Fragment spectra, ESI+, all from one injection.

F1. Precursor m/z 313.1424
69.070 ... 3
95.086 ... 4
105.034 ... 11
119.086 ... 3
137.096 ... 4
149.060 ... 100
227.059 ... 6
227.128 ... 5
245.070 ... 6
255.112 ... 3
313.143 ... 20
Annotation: Unassigned. tR 3.8 min.

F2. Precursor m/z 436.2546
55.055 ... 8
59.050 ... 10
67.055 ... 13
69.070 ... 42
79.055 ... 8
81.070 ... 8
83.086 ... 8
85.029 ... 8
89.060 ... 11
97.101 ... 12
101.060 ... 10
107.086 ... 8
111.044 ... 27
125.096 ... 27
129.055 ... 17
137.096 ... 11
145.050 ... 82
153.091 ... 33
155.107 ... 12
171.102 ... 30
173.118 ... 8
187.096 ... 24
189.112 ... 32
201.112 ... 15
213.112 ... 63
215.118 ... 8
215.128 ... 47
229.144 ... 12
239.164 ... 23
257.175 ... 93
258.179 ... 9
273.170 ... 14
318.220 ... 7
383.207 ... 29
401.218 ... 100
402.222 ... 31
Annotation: Main product ions: 401.218 C20H33O8+, 257.175 C14H25O4+, 145.050 C6H9O4+. Ion C20H38NO9+, likely [M+NH4]+ of C20H34O9; structure open. tR 3.8 min.

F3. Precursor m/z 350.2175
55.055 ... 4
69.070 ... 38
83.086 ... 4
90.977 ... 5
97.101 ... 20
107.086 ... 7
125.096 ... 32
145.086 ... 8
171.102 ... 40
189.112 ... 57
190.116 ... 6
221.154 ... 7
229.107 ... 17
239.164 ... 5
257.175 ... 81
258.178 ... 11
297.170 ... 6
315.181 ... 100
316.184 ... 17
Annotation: Fragments: 315.181 C16H27O6+, 257.175 C14H25O4+. Ion C16H32NO7+, likely [M+NH4]+ of C16H28O7; structure open. tR 3.8 min.

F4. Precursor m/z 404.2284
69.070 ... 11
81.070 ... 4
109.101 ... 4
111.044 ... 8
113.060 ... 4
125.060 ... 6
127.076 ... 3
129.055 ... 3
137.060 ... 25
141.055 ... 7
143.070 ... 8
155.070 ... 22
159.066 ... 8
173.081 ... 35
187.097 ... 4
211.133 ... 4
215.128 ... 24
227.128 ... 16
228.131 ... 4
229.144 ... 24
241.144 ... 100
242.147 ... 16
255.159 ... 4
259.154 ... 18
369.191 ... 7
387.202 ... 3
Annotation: Fragments: 241.144 C13H21O4+, 173.081 C8H13O4+. Ion C19H34NO8+, likely [M+NH4]+ of C19H30O8; structure open. tR 3.9 min.
Possible structures for C19H30O8 [M+NH4]+ (probability): 13% CC1(C)COC(=O)CCCCC(=O)OCCOC(=O)CCCCC(=O)OC1 | 87% something else

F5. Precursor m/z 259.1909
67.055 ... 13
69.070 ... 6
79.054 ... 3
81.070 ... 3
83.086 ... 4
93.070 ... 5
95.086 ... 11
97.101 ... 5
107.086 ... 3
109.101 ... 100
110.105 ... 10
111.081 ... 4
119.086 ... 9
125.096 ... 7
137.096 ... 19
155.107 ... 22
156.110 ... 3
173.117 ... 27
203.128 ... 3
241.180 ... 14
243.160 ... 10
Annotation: Main product ions: 241.180 C14H25O3+, 173.117 C9H17O3+, 155.107 C9H15O2+, 137.096 C9H13O+, 109.101 C8H13+, 67.055 C5H7+. Ion C14H27O4+, likely [M+H]+ of C14H26O4; structure open. tR 3.9 min.

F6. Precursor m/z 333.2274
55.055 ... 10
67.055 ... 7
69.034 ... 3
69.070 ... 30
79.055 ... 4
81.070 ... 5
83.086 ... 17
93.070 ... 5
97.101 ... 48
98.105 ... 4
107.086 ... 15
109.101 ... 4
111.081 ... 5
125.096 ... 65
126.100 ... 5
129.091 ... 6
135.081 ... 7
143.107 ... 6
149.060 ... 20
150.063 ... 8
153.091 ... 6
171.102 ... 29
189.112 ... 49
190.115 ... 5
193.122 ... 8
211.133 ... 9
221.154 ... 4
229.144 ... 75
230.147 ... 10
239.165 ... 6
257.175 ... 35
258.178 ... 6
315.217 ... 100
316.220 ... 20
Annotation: Main product ions: 315.217 C17H31O5+, 229.144 C12H21O4+. Ion C17H33O6+, likely [M+H]+ of C17H32O6; structure open. Likely class: Fatty Acyls. tR 4.0 min.

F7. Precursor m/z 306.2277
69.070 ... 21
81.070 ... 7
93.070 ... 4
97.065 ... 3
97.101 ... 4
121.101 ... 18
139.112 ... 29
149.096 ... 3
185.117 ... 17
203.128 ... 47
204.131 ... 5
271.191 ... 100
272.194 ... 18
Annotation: Fragments: 271.191 C15H27O4+, 203.128 C10H19O4+, 139.112 C9H15O+, 121.101 C9H13+, 81.070 C6H9+, 69.070 C5H9+. Ion C15H32NO5+, likely [M+NH4]+ of C15H28O5; structure open. tR 4.0 min.
Possible structures for C15H28O5 [M+NH4]+ (probability): 44% neopentyl glycol sebacate, CC(C)(CO)COC(=O)CCCCCCCCC(=O)O | 56% something else

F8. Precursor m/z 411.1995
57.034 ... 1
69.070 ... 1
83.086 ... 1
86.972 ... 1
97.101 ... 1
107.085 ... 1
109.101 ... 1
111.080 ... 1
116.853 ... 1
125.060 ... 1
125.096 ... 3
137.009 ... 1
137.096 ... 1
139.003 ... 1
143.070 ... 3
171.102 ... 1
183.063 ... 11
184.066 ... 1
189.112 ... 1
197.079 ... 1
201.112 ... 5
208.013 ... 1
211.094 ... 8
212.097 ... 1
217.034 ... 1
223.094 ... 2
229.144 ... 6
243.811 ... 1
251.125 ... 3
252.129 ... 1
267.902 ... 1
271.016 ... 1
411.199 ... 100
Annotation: Ion C19H32NaO8+, likely [M+Na]+ of C19H32O8; structure open. tR 4.0 min.

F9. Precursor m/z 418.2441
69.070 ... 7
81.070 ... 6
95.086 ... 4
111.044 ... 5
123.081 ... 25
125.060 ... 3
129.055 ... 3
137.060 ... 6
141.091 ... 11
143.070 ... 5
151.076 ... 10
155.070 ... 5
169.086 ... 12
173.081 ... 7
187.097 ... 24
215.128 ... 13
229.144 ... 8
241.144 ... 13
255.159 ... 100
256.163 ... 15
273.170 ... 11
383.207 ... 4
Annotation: Fragments: 255.159 C14H23O4+, 215.128 C11H19O4+, 187.097 C9H15O4+, 123.081 C8H11O+. Ion C20H36NO8+, likely [M+NH4]+ of C20H32O8; structure open. tR 4.1 min.

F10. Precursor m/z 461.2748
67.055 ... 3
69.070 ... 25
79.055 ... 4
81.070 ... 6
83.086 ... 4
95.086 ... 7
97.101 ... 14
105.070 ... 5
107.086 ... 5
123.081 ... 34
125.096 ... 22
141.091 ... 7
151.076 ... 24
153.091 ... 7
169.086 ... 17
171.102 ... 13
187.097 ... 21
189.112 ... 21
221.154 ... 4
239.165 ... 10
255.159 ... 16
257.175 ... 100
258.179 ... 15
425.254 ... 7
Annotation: Peaks explained: 257.175 C14H25O4+, 189.112 C9H17O4+, 151.076 C9H11O2+, 125.096 C8H13O+, 123.081 C8H11O+, 69.070 C5H9+. Ion C23H41O9+, likely [M+H]+ of C23H40O9; structure open. tR 4.1 min.

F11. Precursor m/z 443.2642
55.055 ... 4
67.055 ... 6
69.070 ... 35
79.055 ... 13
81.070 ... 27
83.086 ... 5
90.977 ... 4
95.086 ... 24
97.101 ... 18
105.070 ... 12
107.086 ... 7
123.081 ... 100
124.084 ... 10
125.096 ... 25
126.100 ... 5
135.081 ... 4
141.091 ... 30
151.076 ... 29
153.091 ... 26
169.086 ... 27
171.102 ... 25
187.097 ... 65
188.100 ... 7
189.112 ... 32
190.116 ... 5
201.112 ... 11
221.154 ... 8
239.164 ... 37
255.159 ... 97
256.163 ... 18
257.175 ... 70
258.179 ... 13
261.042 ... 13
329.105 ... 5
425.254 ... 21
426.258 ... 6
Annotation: Fragment formulas: 257.175 C14H25O4+, 255.159 C14H23O4+, 187.097 C9H15O4+, 123.081 C8H11O+. Composition C23H39O8+; not identified further. tR 4.1 min.

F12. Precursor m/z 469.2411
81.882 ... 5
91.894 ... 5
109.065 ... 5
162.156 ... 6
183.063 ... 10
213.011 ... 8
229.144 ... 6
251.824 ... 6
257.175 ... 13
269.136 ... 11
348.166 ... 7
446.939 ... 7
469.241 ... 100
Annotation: Ion C22H38NaO9+, likely [M+Na]+ of C22H38O9; structure open. Another ion of the same compound would help confirm this. tR 4.2 min.

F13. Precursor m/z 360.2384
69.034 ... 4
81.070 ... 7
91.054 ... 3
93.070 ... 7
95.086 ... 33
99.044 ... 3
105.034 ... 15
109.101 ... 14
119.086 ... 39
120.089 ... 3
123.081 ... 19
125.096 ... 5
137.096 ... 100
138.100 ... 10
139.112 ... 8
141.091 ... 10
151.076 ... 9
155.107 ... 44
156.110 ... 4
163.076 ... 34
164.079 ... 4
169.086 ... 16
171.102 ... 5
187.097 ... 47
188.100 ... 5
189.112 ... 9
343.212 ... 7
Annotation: Composition C18H34NO6+; not identified further. tR 4.2 min.

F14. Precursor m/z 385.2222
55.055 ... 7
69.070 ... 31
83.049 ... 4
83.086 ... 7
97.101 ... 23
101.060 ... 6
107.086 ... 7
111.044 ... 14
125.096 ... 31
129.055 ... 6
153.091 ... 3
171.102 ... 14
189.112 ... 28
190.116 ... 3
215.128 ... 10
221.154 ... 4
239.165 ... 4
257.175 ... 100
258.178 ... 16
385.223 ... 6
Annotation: Composition C20H33O7+; not identified further. Another ion of the same compound would help confirm this. tR 4.2 min.

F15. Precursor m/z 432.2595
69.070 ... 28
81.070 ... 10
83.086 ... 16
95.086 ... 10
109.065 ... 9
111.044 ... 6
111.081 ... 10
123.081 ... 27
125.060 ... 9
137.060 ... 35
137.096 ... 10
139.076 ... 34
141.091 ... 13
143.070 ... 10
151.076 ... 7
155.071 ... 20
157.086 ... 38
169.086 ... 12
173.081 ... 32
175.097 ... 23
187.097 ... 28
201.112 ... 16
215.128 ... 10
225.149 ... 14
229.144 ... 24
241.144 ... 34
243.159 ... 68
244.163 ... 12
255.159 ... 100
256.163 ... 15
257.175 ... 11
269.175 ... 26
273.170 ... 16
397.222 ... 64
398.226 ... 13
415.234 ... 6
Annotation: Assigned ions: 397.222 C21H33O7+, 255.159 C14H23O4+, 243.159 C13H23O4+, 241.144 C13H21O4+, 157.086 C8H13O3+, 137.060 C8H9O2+. Ion C21H38NO8+, likely [M+NH4]+ of C21H34O8; structure open. tR 4.2 min.

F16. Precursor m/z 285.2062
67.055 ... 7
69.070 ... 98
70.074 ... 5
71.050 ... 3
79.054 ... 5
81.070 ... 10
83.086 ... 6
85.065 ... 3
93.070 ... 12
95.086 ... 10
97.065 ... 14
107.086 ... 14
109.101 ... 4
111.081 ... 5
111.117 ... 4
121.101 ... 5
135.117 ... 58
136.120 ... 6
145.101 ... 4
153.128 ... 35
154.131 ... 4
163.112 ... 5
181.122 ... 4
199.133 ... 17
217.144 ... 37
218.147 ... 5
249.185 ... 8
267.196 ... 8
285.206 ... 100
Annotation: Fragments: 135.117 C10H15+, 69.070 C5H9+. Composition C16H29O4+; not identified further. tR 4.3 min.

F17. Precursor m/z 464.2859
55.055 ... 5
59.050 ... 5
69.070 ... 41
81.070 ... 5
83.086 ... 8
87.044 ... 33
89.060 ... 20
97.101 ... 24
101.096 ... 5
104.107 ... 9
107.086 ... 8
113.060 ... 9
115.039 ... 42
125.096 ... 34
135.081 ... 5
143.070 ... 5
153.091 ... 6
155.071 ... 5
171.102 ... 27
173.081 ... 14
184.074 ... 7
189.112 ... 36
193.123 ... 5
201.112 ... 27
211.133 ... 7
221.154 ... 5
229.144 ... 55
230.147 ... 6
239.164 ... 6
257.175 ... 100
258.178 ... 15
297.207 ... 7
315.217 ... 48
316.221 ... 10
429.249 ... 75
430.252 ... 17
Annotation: Fragment formulas: 429.249 C22H37O8+, 315.217 C17H31O5+, 257.175 C14H25O4+, 229.144 C12H21O4+. Ion C22H42NO9+, likely [M+NH4]+ of C22H38O9; structure open. tR 4.3 min.

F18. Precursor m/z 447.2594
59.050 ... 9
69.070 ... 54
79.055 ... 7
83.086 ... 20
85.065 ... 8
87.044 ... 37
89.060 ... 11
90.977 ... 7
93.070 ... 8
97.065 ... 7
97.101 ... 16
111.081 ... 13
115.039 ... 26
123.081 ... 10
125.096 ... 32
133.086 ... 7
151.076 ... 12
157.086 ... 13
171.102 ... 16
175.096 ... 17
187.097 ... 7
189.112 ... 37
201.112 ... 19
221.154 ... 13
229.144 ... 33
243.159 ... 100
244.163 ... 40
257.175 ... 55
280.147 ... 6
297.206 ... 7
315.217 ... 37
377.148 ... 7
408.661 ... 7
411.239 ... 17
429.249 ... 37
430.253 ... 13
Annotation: Main product ions: 257.175 C14H25O4+, 243.159 C13H23O4+, 87.044 C4H7O2+, 69.070 C5H9+. Ion formula probably C22H39O9+. tR 4.3 min.

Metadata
Species: Mus musculus
Instrument: Q Exactive
Method: C18 positive mode DDA Q Exactive
Material: serum
Data set: Maternal Infant Mouse Antibiotics
Keywords: antibiotics, milk
MassIVE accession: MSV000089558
